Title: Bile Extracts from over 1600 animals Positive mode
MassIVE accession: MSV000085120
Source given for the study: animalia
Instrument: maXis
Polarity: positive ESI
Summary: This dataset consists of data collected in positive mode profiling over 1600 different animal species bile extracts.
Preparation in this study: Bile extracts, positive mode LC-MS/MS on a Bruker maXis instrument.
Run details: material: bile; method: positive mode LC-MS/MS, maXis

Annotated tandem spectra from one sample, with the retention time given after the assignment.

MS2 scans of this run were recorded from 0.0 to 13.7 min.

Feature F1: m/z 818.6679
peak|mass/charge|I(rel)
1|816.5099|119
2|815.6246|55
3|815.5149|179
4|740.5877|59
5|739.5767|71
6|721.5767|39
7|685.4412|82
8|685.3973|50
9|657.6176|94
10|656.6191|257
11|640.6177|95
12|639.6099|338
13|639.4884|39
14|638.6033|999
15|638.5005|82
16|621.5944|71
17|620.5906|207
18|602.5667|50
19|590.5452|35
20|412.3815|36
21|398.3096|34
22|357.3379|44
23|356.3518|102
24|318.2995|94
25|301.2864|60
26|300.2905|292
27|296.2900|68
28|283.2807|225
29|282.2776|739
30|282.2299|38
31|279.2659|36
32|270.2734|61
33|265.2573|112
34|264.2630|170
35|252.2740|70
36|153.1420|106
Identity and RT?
C46H92NO10+; most likely C46H91NO10 as [M+H]+. No structure assigned. Likely class: Sphingolipids. Elutes at 9.81 min.
Assigned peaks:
- m/z 657.6176 C44H81O3+
- m/z 656.6191 C40H82NO5+
- m/z 639.6099 C44H79O2+
- m/z 638.6033 C40H80NO4+
- m/z 602.5667 C36H76NO5+
- m/z 357.3379 C22H45O3+
- m/z 356.3518 C22H46NO2+
- m/z 318.2995 C18H40NO3+
- m/z 301.2864 C22H37+
- m/z 300.2905 C18H38NO2+
- m/z 282.2776 C18H36NO+

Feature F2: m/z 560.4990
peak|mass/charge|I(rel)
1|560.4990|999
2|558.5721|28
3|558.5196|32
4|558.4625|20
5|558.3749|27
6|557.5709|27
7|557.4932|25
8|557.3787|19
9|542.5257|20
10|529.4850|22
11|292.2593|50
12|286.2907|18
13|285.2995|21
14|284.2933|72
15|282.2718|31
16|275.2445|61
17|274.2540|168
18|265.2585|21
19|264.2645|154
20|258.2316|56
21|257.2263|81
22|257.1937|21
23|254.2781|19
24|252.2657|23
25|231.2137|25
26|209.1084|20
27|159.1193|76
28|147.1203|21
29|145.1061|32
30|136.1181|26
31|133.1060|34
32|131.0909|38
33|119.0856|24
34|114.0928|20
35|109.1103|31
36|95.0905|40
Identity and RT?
Lipid Cer 34:1;O2 (C34H67NO3, [M+Na]+); chains and positions are not fixed. Another ion of the same compound would help confirm this. Elutes at 9.46 min.
Assigned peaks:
- m/z 560.4990 precursor
- m/z 292.2593 C17H35NNaO+
- m/z 284.2933 C18H38NO+
- m/z 274.2540 C19H32N+
- m/z 264.2645 C16H35NNa+
- m/z 119.0856 C9H11+
- m/z 114.0928 C6H12NO+

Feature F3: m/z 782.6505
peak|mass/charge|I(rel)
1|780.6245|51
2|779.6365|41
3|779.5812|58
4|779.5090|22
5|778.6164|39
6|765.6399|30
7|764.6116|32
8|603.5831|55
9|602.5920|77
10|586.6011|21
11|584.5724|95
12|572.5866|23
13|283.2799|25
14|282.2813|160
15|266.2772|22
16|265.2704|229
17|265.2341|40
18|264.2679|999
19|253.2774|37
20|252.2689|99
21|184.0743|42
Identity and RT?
Level 3: HexCer 18:1;O2/22:1 | C46H87NO8 | [M+H]+. Double-bond positions are not determined. Elutes at 9.61 min.
Assigned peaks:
- m/z 603.5831 C44H75+
- m/z 602.5920 C40H76NO2+
- m/z 584.5724 C40H74NO+
- m/z 282.2813 C18H36NO+
- m/z 264.2679 C18H34N+
- m/z 252.2689 C17H34N+

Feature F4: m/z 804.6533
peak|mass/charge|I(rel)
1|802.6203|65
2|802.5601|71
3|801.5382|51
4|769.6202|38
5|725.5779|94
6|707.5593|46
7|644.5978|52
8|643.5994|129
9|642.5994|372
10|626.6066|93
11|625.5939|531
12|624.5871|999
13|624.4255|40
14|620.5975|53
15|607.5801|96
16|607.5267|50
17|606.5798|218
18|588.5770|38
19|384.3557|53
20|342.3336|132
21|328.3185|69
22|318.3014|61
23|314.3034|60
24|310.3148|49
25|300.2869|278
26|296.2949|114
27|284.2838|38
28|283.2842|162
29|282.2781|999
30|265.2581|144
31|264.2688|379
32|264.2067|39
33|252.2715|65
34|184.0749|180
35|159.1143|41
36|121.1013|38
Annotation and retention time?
C45H90NO10+; most likely C45H89NO10 as [M+H]+. No structure assigned. Elutes at 9.44 min.
Assigned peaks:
- m/z 644.5978 C42H78NO3+
- m/z 643.5994 C43H79O3+
- m/z 642.5994 C39H80NO5+
- m/z 626.6066 C39H80NO4+
- m/z 625.5939 C43H77O2+
- m/z 620.5975 C40H78NO3+
- m/z 607.5801 C43H75O+
- m/z 606.5798 C39H76NO3+
- m/z 342.3336 C21H44NO2+
- m/z 328.3185 C20H42NO2+
- m/z 318.3014 C18H40NO3+
- m/z 314.3034 C19H40NO2+
- m/z 300.2869 C18H38NO2+
- m/z 296.2949 C19H38NO+
- m/z 282.2781 C18H36NO+
- m/z 264.2688 C18H34N+
- m/z 252.2715 C17H34N+
- m/z 184.0749 C12H10NO+

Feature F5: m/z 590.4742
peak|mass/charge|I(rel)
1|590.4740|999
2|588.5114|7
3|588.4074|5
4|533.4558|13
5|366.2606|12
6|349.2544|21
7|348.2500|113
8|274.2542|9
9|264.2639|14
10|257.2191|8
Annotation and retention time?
C34H65NNaO5+; most likely C34H65NO5 as [M+Na]+. No structure assigned. Likely class: Carboxylic acids and derivatives. Elutes at 9.24 min.
Structure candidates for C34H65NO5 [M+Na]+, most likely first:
- 0.49 CC(C)CCCCCCCCCCCC(=O)OC(CCCCCCCCCCCC(C)C)CC(=O)NCC(=O)O
- 0.16 NAGly 15:0/17:0, CCCCCCCCCCCCCCC(=O)OC(CCCCCCCC)CCCCCCCC(=O)NCC(=O)O
- 0.05 CCCCCCCCCCCCCCC(CC(=O)NCC(=O)O)OC(=O)CCCCCCCCCCCC(C)C
- 0.30 other
Assigned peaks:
- m/z 590.4740 precursor
- m/z 348.2500 C19H35NNaO3+
- m/z 274.2542 C19H32N+
- m/z 264.2639 C16H35NNa+

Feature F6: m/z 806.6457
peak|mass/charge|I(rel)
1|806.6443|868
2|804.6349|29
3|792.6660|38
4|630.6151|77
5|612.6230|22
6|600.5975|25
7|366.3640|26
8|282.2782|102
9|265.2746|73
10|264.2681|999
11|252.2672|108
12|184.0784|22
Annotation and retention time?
Ion formula C48H88NO8+; adduct and structure open. Elutes at 10.18 min.
Structure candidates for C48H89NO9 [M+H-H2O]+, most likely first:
- 0.10 CCCCCCCCC=CCCCCCCCCCCCCCC(=O)NC(COC1OC(C(=O)O)C(O)C(O)C1O)C(O)C=CCCCCCCCCCCCCC (in silico)
- 0.90 other
Assigned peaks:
- m/z 806.6443 precursor
- m/z 630.6151 C42H80NO2+
- m/z 282.2782 C18H36NO+
- m/z 264.2681 C18H34N+
- m/z 252.2672 C17H34N+

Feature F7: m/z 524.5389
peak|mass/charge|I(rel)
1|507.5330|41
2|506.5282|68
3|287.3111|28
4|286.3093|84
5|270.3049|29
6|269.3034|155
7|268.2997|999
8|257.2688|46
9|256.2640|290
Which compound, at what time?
C34H70NO2+; most likely C34H69NO2 as [M+H]+. No structure assigned. Elutes at 10.04 min.
Structure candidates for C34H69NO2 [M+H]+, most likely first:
- 0.30 N-[(2S,3R)-3-hydroxyoctadecan-2-yl]hexadecanamide, CCCCCCCCCCCCCCCC(=O)NC(C)C(O)CCCCCCCCCCCCCCC
- 0.70 other
Assigned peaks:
- m/z 506.5282 C34H68NO+ loss of H2O
- m/z 286.3093 C18H40NO+
- m/z 268.2997 C18H38N+
- m/z 256.2640 C16H34NO+

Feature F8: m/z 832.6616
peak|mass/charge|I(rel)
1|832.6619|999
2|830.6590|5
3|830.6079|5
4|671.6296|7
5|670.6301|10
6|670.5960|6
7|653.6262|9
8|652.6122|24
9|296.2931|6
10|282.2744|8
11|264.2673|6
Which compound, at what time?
Lipid HexCer 42:2;O2 (C48H91NO8, [M+Na]+); chains and positions are not fixed. Another ion of the same compound would help confirm this. Elutes at 10.14 min.
Assigned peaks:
- m/z 832.6619 precursor
- m/z 296.2931 C19H38NO+
